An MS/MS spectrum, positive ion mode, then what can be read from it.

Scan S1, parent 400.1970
(89.0598;100)(C4H9O2+)  (127.0754;73)(C7H11O2+)
(133.0860;67)(C6H13O3+)  (365.1235;56)
(365.1612;39)  (347.1500;33)(C19H23O6+)
(347.1127;33)  (319.1181;32)(C17H19O6+)
(337.1290;31)(C17H21O7+)  (383.1343;28)
(87.0442;26)(C4H7O2+)  (177.1124;24)(C8H17O4+)
(319.1549;21)(C18H23O5+)  (301.1442;21)(C18H21O4+)
Interpretation: Ion C19H30NO8+, likely [M+NH4]+ of C19H26O8; structure open. It comes off at 4.3 min.

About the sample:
Source given for the study: Ocean Environmental Samples
Instrument: Q Exactive
Study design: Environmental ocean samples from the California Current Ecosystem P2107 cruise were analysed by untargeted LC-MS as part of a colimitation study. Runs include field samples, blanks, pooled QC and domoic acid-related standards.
Method: Q Exactive
Study: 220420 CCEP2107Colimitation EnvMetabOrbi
Keywords: Ocean
